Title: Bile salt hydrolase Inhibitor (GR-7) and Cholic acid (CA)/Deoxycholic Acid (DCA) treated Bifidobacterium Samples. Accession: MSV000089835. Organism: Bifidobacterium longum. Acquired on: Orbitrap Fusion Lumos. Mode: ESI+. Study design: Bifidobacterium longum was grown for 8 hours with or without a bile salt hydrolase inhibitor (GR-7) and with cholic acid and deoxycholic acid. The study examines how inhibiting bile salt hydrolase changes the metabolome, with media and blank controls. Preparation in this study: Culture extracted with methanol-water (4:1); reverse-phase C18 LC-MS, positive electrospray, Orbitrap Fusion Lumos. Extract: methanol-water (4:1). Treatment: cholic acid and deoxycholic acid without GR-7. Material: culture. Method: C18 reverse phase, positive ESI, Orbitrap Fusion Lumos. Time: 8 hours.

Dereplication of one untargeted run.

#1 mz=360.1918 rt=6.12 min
strong (>30%): 70.0651 [C4H8N+] 263.1393 [C14H19N2O3+ (C5H7NO lost)] 360.1924 [C19H26N3O4+ (precursor)]
medium (5-30%): 98.0601 [C5H8NO+] 126.0550 [C6H8NO2+] 195.1130 [C10H15N2O2+]
weak (<5%): 120.0808 166.0863 167.1180
-> The ion is C19H26N3O4+. Possibly formed in the source. Estimated probability 1.00.

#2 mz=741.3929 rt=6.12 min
strong (>30%): 741.3938 [C36H53N8O9+ (precursor)]
medium (5-30%): 120.0809 [C8H10N+] 155.0817 [C7H11N2O2+] 183.1495 [C10H19N2O+] 230.1140 337.2240 [C17H29N4O3+] 365.2191 484.2927 512.2877
weak (<5%): 86.0965 [C5H12N+] 127.0867 [C6H11N2O+] 133.0609 [C4H9N2O3+] 165.0660 [C8H9N2O2+] 188.1437 [C13H18N+] 211.1445 [C11H19N2O2+] 213.0874 217.1339 [C13H17N2O+] 240.1710 [C12H22N3O2+] 245.1290 [C14H17N2O2+] 252.1346 [C12H18N3O3+] 257.1286 [C15H17N2O2+] 268.1659 [C13H22N3O3+] 284.1398 [C16H18N3O2+] 285.1968 [C18H25N2O+] 302.1505 [C16H20N3O3+] 370.2130 [C21H28N3O3+] 371.2085 387.2399 399.2034 431.1933 440.2507 [C20H34N5O6+] 467.2663 497.2727 594.3256 723.3826 [C36H51N8O8+ (H2O lost)] 724.3674 [C36H50N7O9+ (NH3 lost)]
-> Ion C36H53N8O9+, likely [M+H]+ of C36H52N8O9; structure open. Estimated probability 0.97.
Structure candidates for C36H52N8O9 [M+H]+, most likely first: CCC(C)C(NC(=O)C1CCCN1C(=O)CNC(=O)C1CCCN1C(=O)C(N)Cc1ccccc1)C(=O)N1CCCC1C(=O)NC(CC(N)=O)C(=O)O, p=0.48; none of these, p=0.52

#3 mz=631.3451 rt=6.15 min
strong (>30%): 183.1496 [C10H19N2O+] 211.1446 [C11H19N2O2+] 330.2031 631.3464 [C31H47N6O8+ (precursor)]
medium (5-30%): 86.0965 [C5H12N+] 120.0810 [C8H10N+] 127.0868 [C6H11N2O+] 155.0818 [C7H11N2O2+] 217.1340 [C13H17N2O+] 233.1500 245.1290 [C14H17N2O2+] 284.1400 [C16H18N3O2+] 302.1506 [C16H20N3O3+] 312.1924 [C15H26N3O4+] 371.2088 399.2038 477.2717 484.2929 512.2878
weak (<5%): 215.1395 223.1445 256.1449 274.1556 370.2135 613.3359
-> Ion C31H47N6O8+, likely [M+H]+ of C31H46N6O8; structure open. Estimated probability 0.97.

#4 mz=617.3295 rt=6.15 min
strong (>30%): 183.1495 [C10H19N2O+] 211.1445 [C11H19N2O2+] 316.1873 [C14H26N3O5+] 617.3304 [C30H45N6O8+ (precursor)]
medium (5-30%): 86.0965 [C5H12N+] 120.0809 [C8H10N+] 127.0868 [C6H11N2O+] 155.0817 [C7H11N2O2+] 217.1340 [C13H17N2O+] 219.1344 284.1399 [C16H18N3O2+] 302.1505 [C16H20N3O3+] 399.2036 463.2561 484.2928 512.2877
weak (<5%): 245.1290 [C14H17N2O2+] 256.1449 274.1555 298.1767 370.2134 371.2088 599.3201
-> Ion C30H45N6O8+, likely [M+H]+ of C30H44N6O8; structure open. Estimated probability 0.97.
Structure candidates for C30H44N6O8 [M+H]+, most likely first: CC(C)CC(NC(=O)C1CCCN1C(=O)C(Cc1ccccc1)NC(=O)C1CCCN1C(=O)CN)C(=O)NC(CO)C(=O)O (in silico), p=0.08; CCC(C)C(NC(=O)C1CCCN1C(=O)C(Cc1ccccc1)NC(=O)C1CCCN1C(=O)CN)C(=O)NC(CO)C(=O)O (in silico), p=0.08; none of these, p=0.84

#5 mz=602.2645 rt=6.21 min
strong (>30%): 116.0707 [C5H10NO2+] 136.0871 [C7H10N3+] 164.0820 [C8H10N3O+] 211.1443 [C11H19N2O2+] 217.1338 [C13H17N2O+] 245.1287 [C14H17N2O2+] 249.1712 [C13H21N4O+] 277.1663 [C14H21N4O2+] 326.2078 [C16H28N3O4+] 340.1330 [C15H22N3O4S+] 360.1923 [C19H26N3O4+] 459.2067 [C23H31N4O4S+] 487.2014 [C24H31N4O5S+] 487.3033
medium (5-30%): 86.0965 [C5H12N+] 95.0604 [C5H7N2+] 109.0761 [C6H9N2+] 120.0808 [C8H10N+] 167.0817 [C8H11N2O2+] 183.1494 [C10H19N2O+] 257.0957 263.1394 [C14H19N2O3+] 602.2667 [C29H40N5O7S+ (precursor)]
weak (<5%): 119.0604 147.0554 [C8H7N2O+] 204.1497 [C12H18N3+] 215.0853 229.1549 234.1237 243.0801 287.1871 312.1379 324.2287 439.2928 459.3082 487.3429
-> Ion C29H40N5O7S+, likely [M+H]+ of C29H39N5O7S; structure open. Likely class: Polypeptides. Estimated probability 0.96.
Structure candidates for C29H39N5O7S [M+H]+, most likely first: CSCCC(NC(=O)C1CCC(=O)N1)C(=O)N1CCCC1C(=O)NC(Cc1ccccc1)C(=O)N1CCCC1C(=O)O (in silico), p=0.18; none of these, p=0.82

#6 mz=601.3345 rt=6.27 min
strong (>30%): 183.1495 [C10H19N2O+] 211.1445 [C11H19N2O2+] 300.1924 [C14H26N3O4+] 601.3355 [C30H45N6O7+ (precursor)]
medium (5-30%): 86.0965 [C5H12N+] 120.0810 [C8H10N+] 127.0868 [C6H11N2O+] 155.0817 [C7H11N2O2+] 203.1394 [C9H19N2O3+] 217.1340 [C13H17N2O+] 284.1399 [C16H18N3O2+] 302.1506 [C16H20N3O3+] 399.2037 447.2610 484.2928 512.2877
weak (<5%): 245.1288 [C14H17N2O2+] 256.1448 274.1555 371.2087 583.3249
-> Ion C30H45N6O7+, likely [M+H]+ of C30H44N6O7; structure open. Likely class: Polypeptides. Estimated probability 0.96.
Structure candidates for C30H44N6O7 [M+H]+, most likely first: CC(C)CC(NC(=O)C1CCCN1C(=O)C(Cc1ccccc1)NC(=O)C1CCCN1C(=O)CN)C(=O)NC(C)C(=O)O (in silico), p=0.08; CCC(C)C(NC(=O)C1CCCN1C(=O)C(Cc1ccccc1)NC(=O)C1CCCN1C(=O)CN)C(=O)NC(C)C(=O)O (in silico), p=0.04; none of these, p=0.88

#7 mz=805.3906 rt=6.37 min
strong (>30%): 527.2823
medium (5-30%): 226.1184 [C10H16N3O3+] 428.2140 430.2296 805.3907 [C37H57N8O10S+ (precursor)]
weak (<5%): 115.0864 251.1211 279.1160 313.1508 315.1661 323.1712 [C15H23N4O4+] 331.1610 410.2033 509.2712
-> Ion C37H57N8O10S+, likely [M+H]+ of C37H56N8O10S; structure open. Estimated probability 0.92.
Structure candidates for C37H56N8O10S [M+H]+, most likely first: CSCCC(N)C(=O)NC(Cc1ccccc1)C(=O)N1CCCC1C(=O)N1CCCC1C(=O)NC(CCC(N)=O)C(=O)NC(CO)C(=O)NC(C(=O)O)C(C)C (in silico), p=0.19; none of these, p=0.81

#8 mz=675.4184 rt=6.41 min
strong (>30%): 237.1350 [C11H17N4O2+] 350.2199 [C19H30N2O4+•] 560.3584 675.4214 [C33H55N8O7+ (precursor)]
medium (5-30%): 110.0712 [C5H8N3+] 116.0705 [C5H10NO2+] 164.1183 [C9H14N3+] 166.0612 [C7H8N3O2+] 183.1494 [C10H19N2O+] 209.1400 [C10H17N4O+] 211.1444 [C11H19N2O2+] 220.1084 [C11H14N3O2+] 326.2084 [C17H24N7+] 332.2091 376.1994 439.2932 [C23H35N8O+]
weak (<5%): 86.0963 [C5H12N+] 176.1184 223.1556 229.1550 251.1506 261.1352 279.1460 324.2292 532.3630 547.3323
-> Ion C33H55N8O7+, likely [M+H]+ of C33H54N8O7; structure open. Likely class: Polypeptides. Estimated probability 0.98.

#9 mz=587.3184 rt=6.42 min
strong (>30%): 183.1493 [C10H19N2O+] 211.1442 [C11H19N2O2+] 286.1762 [C13H24N3O4+] 287.1794 [C22H23+]
medium (5-30%): 86.0964 [C5H12N+] 120.0808 [C8H10N+] 127.0866 [C6H11N2O+] 128.0900 155.0816 [C7H11N2O2+] 156.0850 184.1527 189.1235 [C8H17N2O3+] 212.1476 217.1337 [C13H17N2O+] 284.1394 [C16H18N3O2+] 285.1426 302.1500 [C16H20N3O3+] 303.1532 400.2063 434.2479 [C17H34N6O7+•] 485.2949 513.2897
weak (<5%): 121.0842 190.1269 218.1370 245.1286 246.1319 257.1477 274.1552 275.1580 371.2123 372.2112 399.2026 433.2447 [C22H33N4O5+] 570.3107
-> Ion C29H43N6O7+, likely [M+H]+ of C29H42N6O7; structure open. Likely class: Polypeptides. Estimated probability 0.99.

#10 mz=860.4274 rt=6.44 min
strong (>30%): 860.4290 [C41H59N9NaO10+ (precursor)]
medium (5-30%): 359.2060 603.3275 746.3855 771.4175 843.4021 [C41H56N8NaO10+ (NH3 lost)]
weak (<5%): 262.1527 310.1164 316.1636 336.1687 357.1903 373.2216 393.1905 416.2280 430.2423 439.1960 462.2331 490.2433 502.2643 506.2750 525.2802 527.2961 536.2488 599.2814 616.3076 631.3231 649.3331 700.3797 745.4011 755.4225 799.4135 815.4070 816.4383 [C40H59N9NaO8+ (CO2 lost)]
-> Ion C41H59N9NaO10+, likely [M+Na]+ of C41H59N9O10; structure open. Likely class: Peptidomimetics. Estimated probability 0.97.
Structure candidates for C41H59N9O10 [M+Na]+, most likely first: CCC(C)C(NC(=O)C1CCCN1C(=O)CNC(=O)C1CCCN1C(=O)C(Cc1ccccc1)NC(=O)C1CCCN1)C(=O)N1CCCC1C(=O)NC(CC(N)=O)C(=O)O, p=0.22; CC(C)CC(NC(=O)C1CCCN1C(=O)CNC(=O)C1CCCN1C(=O)C(Cc1ccccc1)NC(=O)C1CCCN1)C(=O)N1CCCC1C(=O)NC(CC(N)=O)C(=O)O (in silico), p=0.09; none of these, p=0.69

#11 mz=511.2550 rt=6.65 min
strong (>30%): 227.1180 [C14H15N2O+] 255.1129 [C15H15N2O2+] 283.1079 [C16H15N2O3+]
medium (5-30%): 70.0651 [C4H8N+] 130.0652 [C9H8N+] 229.1548 [C11H21N2O3+] 380.1609 [C21H22N3O4+]
-> Ion C27H35N4O6+, likely [M+H]+ of C27H34N4O6; structure open. Estimated probability 0.96.

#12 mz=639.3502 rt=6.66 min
strong (>30%): 132.0809 [C9H10N+] 201.1389 [C13H17N2+] 257.1289 [C15H17N2O2+] 639.3513 [C33H47N6O7+ (precursor)]
medium (5-30%): 167.0818 [C8H11N2O2+] 229.1339 [C14H17N2O+] 229.1550 [C11H21N2O3+] 395.2298 [C21H33NO6+•] 411.2035
weak (<5%): 84.0808 [C5H10N+] 86.0964 105.0700 [C8H9+] 111.0919 117.0574 139.0867 [C7H11N2O+] 298.1767 [C14H24N3O4+] 314.1502 349.2239 [C18H29N4O3+] 354.1815 542.2985 621.3401 [C33H45N6O6+ (H2O lost)]
-> Ion C33H47N6O7+, likely [M+H]+ of C33H46N6O7; structure open. Estimated probability 0.97.

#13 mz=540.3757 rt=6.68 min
strong (>30%): 215.1391 [C10H19N2O3+]
medium (5-30%): 86.0964 [C5H12N+] 185.1650 [C10H21N2O+] 213.1599 [C11H21N2O2+] 326.2439 [C17H32N3O3+] 328.2232 [C16H30N3O4+]
weak (<5%): 72.0808 [C4H10N+] 211.1442 540.3756 [C27H50N5O6+ (precursor)]
-> Ion C27H50N5O6+, likely [M+H]+ of C27H49N5O6; structure open. Estimated probability 0.97.

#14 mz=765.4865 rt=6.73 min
strong (>30%): 244.1295 440.2510 [C20H34N5O6+] 765.4879 [C37H65N8O9+ (precursor)]
medium (5-30%): 86.0964 [C5H12N+] 147.0765 [C5H11N2O3+] 169.1337 [C9H17N2O+] 185.1651 [C10H21N2O+] 197.1287 [C10H17N2O2+] 211.1444 [C11H19N2O2+] 213.1600 [C11H21N2O2+] 310.2129 [C16H28N3O3+] 326.2443 [C17H32N3O3+] 357.2138 409.2817 423.2972 494.3709 522.3659 553.3354
weak (<5%): 130.0499 [C5H8NO3+] 183.1495 [C10H19N2O+] 226.1189 227.1030 338.2081 538.3611
-> Ion C37H65N8O9+, likely [M+H]+ of C37H64N8O9; structure open. Estimated probability 0.96.

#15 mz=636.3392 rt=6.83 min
strong (>30%): 120.0809 [C8H10N+] 233.1286 [C13H17N2O2+] 234.1320 261.1236 [C14H17N2O3+] 262.1269 376.1872 [C19H26N3O5+] 377.1905 [C14H27N5O7+•]
medium (5-30%): 86.0964 [C5H12N+] 116.0707 [C5H10NO2+] 121.0842 136.0758 [C8H10NO+] 137.0792 233.1650 [C14H21N2O+] 234.1683 261.1598 [C15H21N2O2+] 262.1632 279.1342 [C14H19N2O4+] 280.1375 358.2128 [C20H28N3O3+] 359.2160 494.2844 [C25H40N3O7+] 522.2798
weak (<5%): 87.0998 117.0740 197.1285 211.1441 229.1549 352.2102 380.2056 408.1920 409.1958 425.2756 490.2739 493.2808 521.2764 [C29H37N4O5+]
-> Ion C34H46N5O7+, likely [M+H]+ of C34H45N5O7; structure open. Estimated probability 1.00.

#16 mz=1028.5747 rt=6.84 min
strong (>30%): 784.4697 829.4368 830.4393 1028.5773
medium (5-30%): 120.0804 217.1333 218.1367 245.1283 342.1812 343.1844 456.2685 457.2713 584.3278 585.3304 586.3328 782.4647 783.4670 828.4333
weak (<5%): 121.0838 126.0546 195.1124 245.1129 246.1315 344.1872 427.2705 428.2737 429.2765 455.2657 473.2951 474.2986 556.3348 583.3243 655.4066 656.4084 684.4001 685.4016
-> No annotation.

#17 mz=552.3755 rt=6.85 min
strong (>30%): 211.1444 [C11H19N2O2+] 229.1549 [C11H21N2O3+] 552.3763 [C28H50N5O6+ (precursor)]
medium (5-30%): 86.0965 [C5H12N+] 183.1495 [C10H19N2O+] 324.2286 [C17H30N3O3+] 342.2393 [C17H32N3O4+]
weak (<5%): 98.0601 126.0551 306.2181 421.2815 439.2923
-> Ion C28H50N5O6+, likely [M+H]+ of C28H49N5O6; structure open. Likely class: Carboxylic acids and derivatives. Estimated probability 1.00.
Structure candidates for C28H49N5O6 [M+H]+, most likely first: CC(C)CC(N)C(=O)N1CCCC1C(=O)NC(CC(C)C)C(=O)N1CCCC1C(=O)NC(CC(C)C)C(=O)O, p=0.33; CCC(C)C(N)C(=O)N1CCCC1C(=O)NC(C(=O)N1CCCC1C(=O)NC(C(=O)O)C(C)CC)C(C)CC (in silico), p=0.10; none of these, p=0.57

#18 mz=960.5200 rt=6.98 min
strong (>30%): 454.2669 698.3882 960.5206 [C49H70N9O11+ (precursor)]
medium (5-30%): 127.0868 [C6H11N2O+] 136.0759 [C8H10NO+] 155.0818 [C7H11N2O2+] 183.1496 [C10H19N2O+] 211.1446 [C11H19N2O2+] 217.1340 [C13H17N2O+] 245.1289 [C14H17N2O2+] 252.1347 [C12H18N3O3+] 263.1396 [C14H19N2O3+] 268.1661 [C13H22N3O3+] 300.1924 337.2241 [C17H29N4O3+] 357.2139 365.2193 [C19H25N8+] 871.4723
weak (<5%): 235.1445 [C13H19N2O2+] 240.1710 360.1927 399.2039 436.2568 507.2614 601.3355 661.3350 861.4510
-> Ion C49H70N9O11+, likely [M+H]+ of C49H69N9O11; structure open. Estimated probability 0.93.
